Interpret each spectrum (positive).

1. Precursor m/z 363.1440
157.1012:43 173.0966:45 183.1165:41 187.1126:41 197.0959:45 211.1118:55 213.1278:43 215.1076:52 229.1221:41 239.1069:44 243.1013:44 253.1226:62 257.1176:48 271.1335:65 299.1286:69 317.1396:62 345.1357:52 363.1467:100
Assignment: Likely formula C19H22O7 ([M+H]+, ion C19H23O7+). Observed at 3.9 min.
Possible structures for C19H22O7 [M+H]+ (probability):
  Nagilactone C, CC(C)c1oc(=O)cc2c1C(O)C1OC(=O)C3(C)C(O)C4OC4C2(C)C13, p=12%
  other, p=88%
Fragment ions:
  m/z 363.1467 C19H23O7+ precursor
  m/z 317.1396 C18H21O5+ (CH2O2 lost)
  m/z 299.1286 C18H19O4+ (CH2O2 + H2O lost)
  m/z 271.1335 C17H19O3+ (C2H4O4 lost)
  m/z 257.1176 C16H17O3+
  m/z 253.1226 C17H17O2+
  m/z 239.1069 C16H15O2+
  m/z 229.1221 C15H17O2+
  m/z 215.1076 C14H15O2+
  m/z 213.1278 C15H17O+
  m/z 211.1118 C15H15O+
  m/z 197.0959 C14H13O+
  m/z 187.1126 C13H15O+
  m/z 183.1165 C14H15+
  m/z 173.0966 C12H13O+
  m/z 157.1012 C12H13+

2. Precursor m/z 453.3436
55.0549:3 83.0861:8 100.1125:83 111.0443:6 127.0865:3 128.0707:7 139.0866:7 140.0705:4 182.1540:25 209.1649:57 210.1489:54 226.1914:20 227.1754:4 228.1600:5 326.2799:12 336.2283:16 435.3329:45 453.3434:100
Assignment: Composition C24H45N4O4+; not identified further. Class: Lactams. Observed at 4.1 min.
Fragment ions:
  m/z 453.3434 C24H45N4O4+ precursor
  m/z 336.2283 C18H30N3O3+
  m/z 228.1600 C12H22NO3+
  m/z 227.1754 C12H23N2O2+
  m/z 226.1914 C12H24N3O+
  m/z 210.1489 C12H20NO2+
  m/z 209.1649 C12H21N2O+
  m/z 182.1540 C11H20NO+
  m/z 140.0705 C7H10NO2+
  m/z 139.0866 C7H11N2O+
  m/z 128.0707 C6H10NO2+
  m/z 127.0865 C6H11N2O+
  m/z 111.0443 C6H7O2+
  m/z 100.1125 C6H14N+
  m/z 83.0861 C6H11+
  m/z 55.0549 C4H7+

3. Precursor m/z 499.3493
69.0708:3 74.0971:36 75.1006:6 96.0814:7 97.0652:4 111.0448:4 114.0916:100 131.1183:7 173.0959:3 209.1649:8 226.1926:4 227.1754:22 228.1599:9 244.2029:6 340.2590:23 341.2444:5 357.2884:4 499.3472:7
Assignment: Likely formula C25H46N4O6 ([M+H]+, ion C25H47N4O6+). Class: Fatty Acyls. Observed at 4.4 min.
Possible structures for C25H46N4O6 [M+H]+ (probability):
  COC(=O)CCCCC(=O)NCCCCCC(=O)NCCCCCC(=O)NCCCCCC(N)=O (in silico), p=14%
  other, p=86%
Fragment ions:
  m/z 499.3472 C25H47N4O6+ precursor
  m/z 341.2444 C18H33N2O4+
  m/z 244.2029 C12H26N3O2+
  m/z 228.1599 C12H22NO3+
  m/z 227.1754 C12H23N2O2+
  m/z 209.1649 C12H21N2O+
  m/z 131.1183 C6H15N2O+
  m/z 114.0916 C6H12NO+
  m/z 97.0652 C6H9O+
  m/z 96.0814 C6H10N+
  m/z 74.0971 C4H12N+

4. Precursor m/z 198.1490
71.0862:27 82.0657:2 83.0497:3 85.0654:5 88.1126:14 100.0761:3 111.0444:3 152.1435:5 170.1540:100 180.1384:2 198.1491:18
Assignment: Composition C11H20NO2+; not identified further. Observed at 4.6 min.
Fragment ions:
  m/z 198.1491 C11H20NO2+ precursor
  m/z 170.1540 C10H20NO+ (CO lost)
  m/z 152.1435 C10H18N+ (CH2O2 lost)
  m/z 88.1126 C5H14N+
  m/z 85.0654 C5H9O+
  m/z 71.0862 C5H11+

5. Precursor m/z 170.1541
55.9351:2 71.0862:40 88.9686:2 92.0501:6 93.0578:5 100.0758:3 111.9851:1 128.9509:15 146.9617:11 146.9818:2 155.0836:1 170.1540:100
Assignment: Composition C10H20NO+; not identified further. Possibly formed in the source. Observed at 4.6 min.
Fragment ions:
  m/z 170.1540 C10H20NO+ precursor
  m/z 100.0758 C5H10NO+ (C5H10 lost)
  m/z 71.0862 C5H11+ (C5H9NO lost)

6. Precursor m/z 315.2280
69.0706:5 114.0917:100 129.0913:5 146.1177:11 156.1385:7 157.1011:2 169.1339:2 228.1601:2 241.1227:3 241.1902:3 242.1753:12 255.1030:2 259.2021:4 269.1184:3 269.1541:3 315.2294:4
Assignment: Likely formula C16H30N2O4 ([M+H]+, ion C16H31N2O4+). Class: Fatty Acyls. Observed at 4.8 min.
Possible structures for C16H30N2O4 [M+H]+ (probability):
  CCC(=O)NCCCCCC(=O)NCCCCCC(=O)OC (in silico), p=13%
  other, p=87%
Fragment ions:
  m/z 315.2294 C16H31N2O4+ precursor
  m/z 259.2021 C13H27N2O3+ (C3H4O lost)
  m/z 242.1753 C13H24NO3+ (C3H7NO lost)
  m/z 156.1385 C9H18NO+
  m/z 146.1177 C7H16NO2+
  m/z 129.0913 C7H13O2+
  m/z 114.0917 C6H12NO+
  m/z 69.0706 C5H9+

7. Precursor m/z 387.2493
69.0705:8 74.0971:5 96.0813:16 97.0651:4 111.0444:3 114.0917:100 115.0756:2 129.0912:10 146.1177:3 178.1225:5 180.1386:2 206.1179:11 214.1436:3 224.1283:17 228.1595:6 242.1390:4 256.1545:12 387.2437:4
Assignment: Likely formula C19H34N2O6 ([M+H]+, ion C19H35N2O6+). Observed at 4.8 min.
Fragment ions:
  m/z 256.1545 C13H22NO4+
  m/z 242.1390 C12H20NO4+
  m/z 228.1595 C12H22NO3+
  m/z 224.1283 C12H18NO3+
  m/z 206.1179 C12H16NO2+
  m/z 178.1225 C11H16NO+
  m/z 129.0912 C7H13O2+
  m/z 114.0917 C6H12NO+
  m/z 96.0813 C6H10N+
  m/z 74.0971 C4H12N+
  m/z 69.0705 C5H9+

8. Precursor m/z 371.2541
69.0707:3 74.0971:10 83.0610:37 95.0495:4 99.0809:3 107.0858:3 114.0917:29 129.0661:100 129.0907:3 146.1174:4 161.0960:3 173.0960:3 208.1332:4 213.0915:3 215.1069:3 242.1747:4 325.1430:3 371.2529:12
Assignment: Tentative composition C19H35N2O5+. Observed at 4.9 min.
Fragment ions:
  m/z 371.2529 C19H35N2O5+ precursor
  m/z 208.1332 C12H18NO2+
  m/z 146.1174 C7H16NO2+
  m/z 129.0661 C5H9N2O2+
  m/z 114.0917 C6H12NO+
  m/z 83.0610 C4H7N2+
  m/z 74.0971 C4H12N+

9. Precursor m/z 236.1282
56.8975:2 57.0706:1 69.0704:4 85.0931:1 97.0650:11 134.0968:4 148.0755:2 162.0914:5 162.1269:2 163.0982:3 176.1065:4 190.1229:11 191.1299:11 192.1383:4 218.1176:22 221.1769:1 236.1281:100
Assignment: Composition C13H18NO3+; not identified further. Observed at 4.9 min.
Fragment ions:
  m/z 236.1281 C13H18NO3+ precursor
  m/z 218.1176 C13H16NO2+ (H2O lost)
  m/z 192.1383 C12H18NO+ (CO2 lost)
  m/z 190.1229 C12H16NO+ (CH2O2 lost)
  m/z 162.0914 C10H12NO+ (C3H6O2 lost)
  m/z 148.0755 C9H10NO+ (C4H8O2 lost)
  m/z 134.0968 C9H12N+
  m/z 97.0650 C6H9O+
  m/z 69.0704 C5H9+
  m/z 57.0706 C4H9+

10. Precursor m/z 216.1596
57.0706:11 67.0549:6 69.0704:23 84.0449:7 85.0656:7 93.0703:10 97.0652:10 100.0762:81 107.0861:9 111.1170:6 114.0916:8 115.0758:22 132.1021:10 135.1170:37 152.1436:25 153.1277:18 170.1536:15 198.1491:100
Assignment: Likely formula C11H21NO3 ([M+H]+, ion C11H22NO3+). Observed at 5.1 min.
Possible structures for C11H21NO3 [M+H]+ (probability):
  11-amino-11-oxoundecanoic acid, NC(=O)CCCCCCCCCC(=O)O (in silico), p=12%
  other, p=88%
Fragment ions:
  m/z 198.1491 C11H20NO2+ (H2O lost)
  m/z 170.1536 C10H20NO+ (CH2O2 lost)
  m/z 153.1277 C10H17O+ (CH5NO2 lost)
  m/z 152.1436 C10H18N+ (CH2O2 + H2O lost)
  m/z 135.1170 C10H15+ (CH7NO3 lost)
  m/z 132.1021 C6H14NO2+ (C5H8O lost)
  m/z 115.0758 C6H11O2+
  m/z 114.0916 C6H12NO+
  m/z 111.1170 C8H15+
  m/z 107.0861 C8H11+
  m/z 100.0762 C5H10NO+
  m/z 97.0652 C6H9O+
  m/z 93.0703 C7H9+
  m/z 85.0656 C5H9O+
  m/z 84.0449 C4H6NO+
  m/z 69.0704 C5H9+
  m/z 67.0549 C5H7+
  m/z 57.0706 C4H9+

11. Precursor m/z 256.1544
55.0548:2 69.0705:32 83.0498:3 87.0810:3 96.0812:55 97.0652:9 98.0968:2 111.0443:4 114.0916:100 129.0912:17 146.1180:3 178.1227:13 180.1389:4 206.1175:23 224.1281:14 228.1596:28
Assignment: Composition C13H22NO4+; not identified further. Class: Fatty Acyls. Observed at 5.4 min.
Fragment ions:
  m/z 228.1596 C12H22NO3+ (CO lost)
  m/z 224.1281 C12H18NO3+ (CH4O lost)
  m/z 206.1175 C12H16NO2+ (CH6O2 lost)
  m/z 178.1227 C11H16NO+ (C2H6O3 lost)
  m/z 129.0912 C7H13O2+
  m/z 114.0916 C6H12NO+
  m/z 111.0443 C6H7O2+
  m/z 97.0652 C6H9O+
  m/z 96.0812 C6H10N+
  m/z 69.0705 C5H9+

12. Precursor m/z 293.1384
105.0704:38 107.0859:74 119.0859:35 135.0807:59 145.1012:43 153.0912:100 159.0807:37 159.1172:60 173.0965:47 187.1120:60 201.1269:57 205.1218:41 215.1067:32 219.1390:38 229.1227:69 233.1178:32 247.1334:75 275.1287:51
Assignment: Likely formula C16H20O5 ([M+H]+, ion C16H21O5+). Observed at 5.5 min.
Fragment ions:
  m/z 275.1287 C16H19O4+ (H2O lost)
  m/z 247.1334 C15H19O3+ (CH2O2 lost)
  m/z 233.1178 C14H17O3+ (C2H4O2 lost)
  m/z 229.1227 C15H17O2+ (CH2O2 + H2O lost)
  m/z 219.1390 C14H19O2+ (C2H2O3 lost)
  m/z 215.1067 C14H15O2+ (C2H6O3 lost)
  m/z 187.1120 C13H15O+
  m/z 173.0965 C12H13O+
  m/z 159.1172 C12H15+
  m/z 159.0807 C11H11O+
  m/z 153.0912 C9H13O2+
  m/z 145.1012 C11H13+
  m/z 135.0807 C9H11O+
  m/z 119.0859 C9H11+
  m/z 107.0859 C8H11+
  m/z 105.0704 C8H9+

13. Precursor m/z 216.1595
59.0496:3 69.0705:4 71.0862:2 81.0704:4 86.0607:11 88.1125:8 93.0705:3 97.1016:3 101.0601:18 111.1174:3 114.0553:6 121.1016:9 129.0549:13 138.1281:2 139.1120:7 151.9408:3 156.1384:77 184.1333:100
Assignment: Likely formula C11H21NO3 ([M+H]+, ion C11H22NO3+). Class: Fatty Acyls. Observed at 5.8 min.
Fragment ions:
  m/z 184.1333 C10H18NO2+ (CH4O lost)
  m/z 156.1384 C9H18NO+ (C2H4O2 lost)
  m/z 139.1120 C9H15O+ (C2H7NO2 lost)
  m/z 129.0549 C6H9O3+ (C5H13N lost)
  m/z 121.1016 C9H13+ (C2H9NO3 lost)
  m/z 114.0553 C5H8NO2+
  m/z 101.0601 C5H9O2+
  m/z 88.1125 C5H14N+
  m/z 86.0607 C4H8NO+
  m/z 69.0705 C5H9+

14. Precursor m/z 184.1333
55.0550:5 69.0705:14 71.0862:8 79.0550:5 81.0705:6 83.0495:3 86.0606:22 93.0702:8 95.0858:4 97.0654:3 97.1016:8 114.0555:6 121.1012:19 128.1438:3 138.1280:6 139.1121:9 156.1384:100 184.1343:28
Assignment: Composition C10H18NO2+; not identified further. Co-elutes with scan 13, which gives this ion as a fragment: possibly formed in the source. Observed at 5.8 min.
Fragment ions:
  m/z 184.1343 C10H18NO2+ precursor
  m/z 156.1384 C9H18NO+ (CO lost)
  m/z 139.1121 C9H15O+ (CH3NO lost)
  m/z 138.1280 C9H16N+ (CH2O2 lost)
  m/z 121.1012 C9H13+ (CH5NO2 lost)
  m/z 114.0555 C5H8NO2+ (C5H10 lost)
  m/z 97.1016 C7H13+ (C3H5NO2 lost)
  m/z 95.0858 C7H11+ (C3H7NO2 lost)
  m/z 93.0702 C7H9+ (C3H9NO2 lost)
  m/z 86.0606 C4H8NO+ (C6H10O lost)
  m/z 81.0705 C6H9+
  m/z 79.0550 C6H7+
  m/z 71.0862 C5H11+
  m/z 69.0705 C5H9+
  m/z 55.0550 C4H7+

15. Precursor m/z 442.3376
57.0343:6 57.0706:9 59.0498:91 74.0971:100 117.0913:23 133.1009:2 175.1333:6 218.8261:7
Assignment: Composition C21H48NO8+; not identified further. Class: Organooxygen compounds. Observed at 6.2 min.
Fragment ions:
  m/z 175.1333 C9H19O3+
  m/z 117.0913 C6H13O2+
  m/z 59.0498 C3H7O+
  m/z 57.0706 C4H9+
  m/z 57.0343 C3H5O+

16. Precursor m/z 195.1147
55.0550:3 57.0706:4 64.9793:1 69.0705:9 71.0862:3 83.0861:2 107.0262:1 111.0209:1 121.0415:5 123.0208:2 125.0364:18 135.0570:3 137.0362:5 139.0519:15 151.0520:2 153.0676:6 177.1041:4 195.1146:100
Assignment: Likely formula C8H19O3P ([M+H]+, ion C8H20O3P+). Class: Organic phosphonic acids and derivatives. Observed at 6.2 min.
Possible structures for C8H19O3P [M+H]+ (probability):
  Octylphosphonic acid, CCCCCCCCP(=O)(O)O, p=27%
  other, p=73%
Fragment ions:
  m/z 195.1146 C8H20O3P+ precursor
  m/z 153.0676 C5H14O3P+ (C3H6 lost)
  m/z 151.0520 C5H12O3P+ (C3H8 lost)
  m/z 139.0519 C4H12O3P+ (C4H8 lost)
  m/z 137.0362 C4H10O3P+ (C4H10 lost)
  m/z 125.0364 C3H10O3P+ (C5H10 lost)
  m/z 123.0208 C3H8O3P+ (C5H12 lost)
  m/z 111.0209 C2H8O3P+ (C6H12 lost)
  m/z 83.0861 C6H11+
  m/z 71.0862 C5H11+
  m/z 69.0705 C5H9+
  m/z 57.0706 C4H9+
  m/z 55.0550 C4H7+

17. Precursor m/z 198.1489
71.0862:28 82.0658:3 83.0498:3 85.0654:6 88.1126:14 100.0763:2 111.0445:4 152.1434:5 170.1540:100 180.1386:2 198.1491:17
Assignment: Composition C11H20NO2+; not identified further. Possibly formed in the source. Observed at 6.4 min.
Fragment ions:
  m/z 198.1491 C11H20NO2+ precursor
  m/z 170.1540 C10H20NO+ (CO lost)
  m/z 152.1434 C10H18N+ (CH2O2 lost)
  m/z 88.1126 C5H14N+
  m/z 85.0654 C5H9O+
  m/z 71.0862 C5H11+

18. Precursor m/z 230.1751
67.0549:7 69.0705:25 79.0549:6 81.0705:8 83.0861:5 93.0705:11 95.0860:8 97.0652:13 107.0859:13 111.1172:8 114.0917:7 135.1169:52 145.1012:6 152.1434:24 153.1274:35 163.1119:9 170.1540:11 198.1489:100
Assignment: Likely formula C12H23NO3 ([M+H]+, ion C12H24NO3+). Observed at 6.7 min.
Fragment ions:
  m/z 198.1489 C11H20NO2+ (CH4O lost)
  m/z 170.1540 C10H20NO+ (C2H4O2 lost)
  m/z 163.1119 C11H15O+ (CH9NO2 lost)
  m/z 153.1274 C10H17O+ (C2H7NO2 lost)
  m/z 152.1434 C10H18N+ (C2H6O3 lost)
  m/z 145.1012 C11H13+ (CH11NO3 lost)
  m/z 135.1169 C10H15+ (C2H9NO3 lost)
  m/z 114.0917 C6H12NO+
  m/z 111.1172 C8H15+
  m/z 107.0859 C8H11+
  m/z 97.0652 C6H9O+
  m/z 95.0860 C7H11+
  m/z 93.0705 C7H9+
  m/z 83.0861 C6H11+
  m/z 81.0705 C6H9+
  m/z 79.0549 C6H7+
  m/z 69.0705 C5H9+
  m/z 67.0549 C5H7+

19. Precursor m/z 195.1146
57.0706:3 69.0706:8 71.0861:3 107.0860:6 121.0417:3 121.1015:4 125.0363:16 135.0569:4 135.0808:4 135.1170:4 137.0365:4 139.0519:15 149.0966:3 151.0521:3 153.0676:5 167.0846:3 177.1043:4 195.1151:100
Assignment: Likely formula C8H19O3P ([M+H]+, ion C8H20O3P+). Class: Organic phosphonic acids and derivatives. Observed at 6.7 min.
Possible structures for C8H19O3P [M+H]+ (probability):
  Octylphosphonic acid, CCCCCCCCP(=O)(O)O, p=27%
  other, p=73%
Fragment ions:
  m/z 195.1151 C8H20O3P+ precursor
  m/z 167.0846 C6H16O3P+ (C2H4 lost)
  m/z 153.0676 C5H14O3P+ (C3H6 lost)
  m/z 151.0521 C5H12O3P+ (C3H8 lost)
  m/z 139.0519 C4H12O3P+ (C4H8 lost)
  m/z 137.0365 C4H10O3P+ (C4H10 lost)
  m/z 125.0363 C3H10O3P+ (C5H10 lost)
  m/z 107.0860 C8H11+ (H9O3P lost)
  m/z 71.0861 C5H11+
  m/z 69.0706 C5H9+
  m/z 57.0706 C4H9+

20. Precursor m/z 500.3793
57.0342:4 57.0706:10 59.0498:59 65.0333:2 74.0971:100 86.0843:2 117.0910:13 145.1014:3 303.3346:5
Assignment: Composition C24H54NO9+; not identified further. Class: Organooxygen compounds. Observed at 7.0 min.
Fragment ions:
  m/z 117.0910 C6H13O2+
  m/z 59.0498 C3H7O+
  m/z 57.0706 C4H9+

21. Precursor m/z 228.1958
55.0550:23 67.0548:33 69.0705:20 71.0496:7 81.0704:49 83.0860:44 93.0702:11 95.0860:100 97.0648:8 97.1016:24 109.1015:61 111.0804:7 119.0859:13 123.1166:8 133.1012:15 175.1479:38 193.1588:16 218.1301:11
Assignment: Composition C13H26NO2+; not identified further. Class: Fatty Acyls. Observed at 7.3 min.
Fragment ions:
  m/z 193.1588 C13H21O+ (H2O + NH3 lost)
  m/z 175.1479 C13H19+ (2 H2O + NH3 lost)
  m/z 133.1012 C10H13+ (C3H13NO2 lost)
  m/z 123.1166 C9H15+
  m/z 119.0859 C9H11+
  m/z 111.0804 C7H11O+
  m/z 109.1015 C8H13+
  m/z 97.1016 C7H13+
  m/z 97.0648 C6H9O+
  m/z 95.0860 C7H11+
  m/z 93.0702 C7H9+
  m/z 83.0860 C6H11+
  m/z 81.0704 C6H9+
  m/z 71.0496 C4H7O+
  m/z 69.0705 C5H9+
  m/z 67.0548 C5H7+
  m/z 55.0550 C4H7+

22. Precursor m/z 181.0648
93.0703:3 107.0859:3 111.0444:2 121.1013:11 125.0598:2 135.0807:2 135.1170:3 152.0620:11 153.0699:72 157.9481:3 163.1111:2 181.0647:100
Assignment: Composition C13H9O+; not identified further. Observed at 7.3 min.
Possible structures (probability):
  Fluorenone, O=C1c2ccccc2-c2ccccc21 as [M+H]+, p=30%
  2-phenylbenzoic acid, O=C(O)c1ccccc1-c1ccccc1 as [M+H-H2O]+, p=3%
  other, p=67%
Fragment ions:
  m/z 153.0699 C12H9+ (CO lost)
  m/z 152.0620 C12H8+•

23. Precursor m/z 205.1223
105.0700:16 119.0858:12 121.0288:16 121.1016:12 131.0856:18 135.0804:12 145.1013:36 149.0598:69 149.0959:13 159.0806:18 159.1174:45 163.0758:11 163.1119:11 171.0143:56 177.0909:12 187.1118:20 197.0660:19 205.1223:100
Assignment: Composition C13H17O2+; not identified further. Possibly formed in the source. Observed at 7.4 min.
Fragment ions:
  m/z 205.1223 C13H17O2+ precursor
  m/z 187.1118 C13H15O+ (H2O lost)
  m/z 177.0909 C11H13O2+ (C2H4 lost)
  m/z 163.1119 C11H15O+ (C2H2O lost)
  m/z 163.0758 C10H11O2+ (C3H6 lost)
  m/z 159.1174 C12H15+ (CH2O2 lost)
  m/z 159.0806 C11H11O+ (C2H6O lost)
  m/z 149.0959 C10H13O+ (C3H4O lost)
  m/z 149.0598 C9H9O2+ (C4H8 lost)
  m/z 145.1013 C11H13+ (C2H4O2 lost)
  m/z 135.0804 C9H11O+ (C4H6O lost)
  m/z 131.0856 C10H11+ (C3H6O2 lost)
  m/z 121.1016 C9H13+ (C4H4O2 lost)
  m/z 121.0288 C7H5O2+ (C6H12 lost)
  m/z 119.0858 C9H11+ (C4H6O2 lost)
  m/z 105.0700 C8H9+

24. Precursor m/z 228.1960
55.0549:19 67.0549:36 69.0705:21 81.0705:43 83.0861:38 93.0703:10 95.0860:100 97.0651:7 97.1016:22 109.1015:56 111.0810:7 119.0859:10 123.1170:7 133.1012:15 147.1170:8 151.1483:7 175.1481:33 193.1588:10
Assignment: Composition C13H26NO2+; not identified further. Class: Fatty Acyls. Observed at 7.4 min.
Fragment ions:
  m/z 193.1588 C13H21O+ (H2O + NH3 lost)
  m/z 175.1481 C13H19+ (2 H2O + NH3 lost)
  m/z 151.1483 C11H19+ (C2H7NO2 lost)
  m/z 147.1170 C11H15+ (C2H11NO2 lost)
  m/z 133.1012 C10H13+ (C3H13NO2 lost)
  m/z 123.1170 C9H15+
  m/z 119.0859 C9H11+
  m/z 111.0810 C7H11O+
  m/z 109.1015 C8H13+
  m/z 97.1016 C7H13+
  m/z 97.0651 C6H9O+
  m/z 95.0860 C7H11+
  m/z 93.0703 C7H9+
  m/z 83.0861 C6H11+
  m/z 81.0705 C6H9+
  m/z 69.0705 C5H9+
  m/z 67.0549 C5H7+
  m/z 55.0549 C4H7+

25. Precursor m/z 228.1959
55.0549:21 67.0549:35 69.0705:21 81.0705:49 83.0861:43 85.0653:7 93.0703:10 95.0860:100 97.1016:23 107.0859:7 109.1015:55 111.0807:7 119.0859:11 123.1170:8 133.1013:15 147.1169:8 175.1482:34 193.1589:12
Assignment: Composition C13H26NO2+; not identified further. Class: Fatty Acyls. Observed at 7.6 min.
Fragment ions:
  m/z 193.1589 C13H21O+ (H2O + NH3 lost)
  m/z 175.1482 C13H19+ (2 H2O + NH3 lost)
  m/z 147.1169 C11H15+ (C2H11NO2 lost)
  m/z 133.1013 C10H13+ (C3H13NO2 lost)
  m/z 123.1170 C9H15+
  m/z 119.0859 C9H11+
  m/z 111.0807 C7H11O+
  m/z 109.1015 C8H13+
  m/z 107.0859 C8H11+
  m/z 97.1016 C7H13+
  m/z 95.0860 C7H11+
  m/z 93.0703 C7H9+
  m/z 85.0653 C5H9O+
  m/z 83.0861 C6H11+
  m/z 81.0705 C6H9+
  m/z 69.0705 C5H9+
  m/z 67.0549 C5H7+
  m/z 55.0549 C4H7+

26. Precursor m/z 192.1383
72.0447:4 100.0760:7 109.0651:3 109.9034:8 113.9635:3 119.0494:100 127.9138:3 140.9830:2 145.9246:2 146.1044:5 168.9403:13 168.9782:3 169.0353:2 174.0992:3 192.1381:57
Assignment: Composition C12H18NO+; not identified further. Class: Benzene and substituted derivatives. Observed at 7.8 min.
Fragment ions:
  m/z 192.1381 C12H18NO+ precursor
  m/z 119.0494 C8H7O+ (C4H11N lost)
  m/z 100.0760 C5H10NO+ (C7H8 lost)

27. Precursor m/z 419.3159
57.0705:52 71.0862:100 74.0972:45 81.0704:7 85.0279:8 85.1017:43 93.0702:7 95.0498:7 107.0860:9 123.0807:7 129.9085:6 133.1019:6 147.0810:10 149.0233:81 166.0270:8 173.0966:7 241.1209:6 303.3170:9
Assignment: Likely formula C26H42O4 ([M+H]+, ion C26H43O4+). Class: Benzene and substituted derivatives. Observed at 8.2 min.
Possible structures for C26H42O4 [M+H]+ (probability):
  Diisononyl phthalate, CC(C)CCCCCCOC(=O)c1ccccc1C(=O)OCCCCCCC(C)C, p=30%
  Bis(3,5,5-trimethylhexyl) phthalate, CC(CCOC(=O)c1ccccc1C(=O)OCCC(C)CC(C)(C)C)CC(C)(C)C, p=6%
  CC(C)CCCCCCCOC(=O)c1ccccc1C(=O)OCCCCCC(C)C, p=3%
  other, p=61%
Fragment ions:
  m/z 173.0966 C12H13O+
  m/z 149.0233 C8H5O3+
  m/z 147.0810 C10H11O+
  m/z 133.1019 C10H13+
  m/z 123.0807 C8H11O+
  m/z 107.0860 C8H11+
  m/z 95.0498 C6H7O+
  m/z 93.0702 C7H9+
  m/z 85.1017 C6H13+
  m/z 85.0279 C4H5O2+
  m/z 81.0704 C6H9+
  m/z 71.0862 C5H11+
  m/z 57.0705 C4H9+

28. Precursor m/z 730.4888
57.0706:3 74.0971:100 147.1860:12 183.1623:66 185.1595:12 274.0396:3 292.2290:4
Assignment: No confident match or formula. Observed at 8.3 min.

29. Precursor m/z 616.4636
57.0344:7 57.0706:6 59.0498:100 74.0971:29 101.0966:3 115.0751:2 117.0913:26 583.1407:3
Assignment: Composition C30H66NO11+; not identified further. Class: Organooxygen compounds. Observed at 8.3 min.
Fragment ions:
  m/z 117.0913 C6H13O2+
  m/z 59.0498 C3H7O+
  m/z 57.0706 C4H9+
  m/z 57.0344 C3H5O+

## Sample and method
Source given for the study: environmental samples
MS platform: Q Exactive HF
Preparation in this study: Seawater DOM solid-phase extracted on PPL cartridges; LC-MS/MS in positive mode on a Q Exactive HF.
Sample: setting: incubation experiment E1; method: LC-MS/MS positive mode, Q Exactive HF; extract: PPL solid-phase extraction; material: seawater dissolved organic matter
Title: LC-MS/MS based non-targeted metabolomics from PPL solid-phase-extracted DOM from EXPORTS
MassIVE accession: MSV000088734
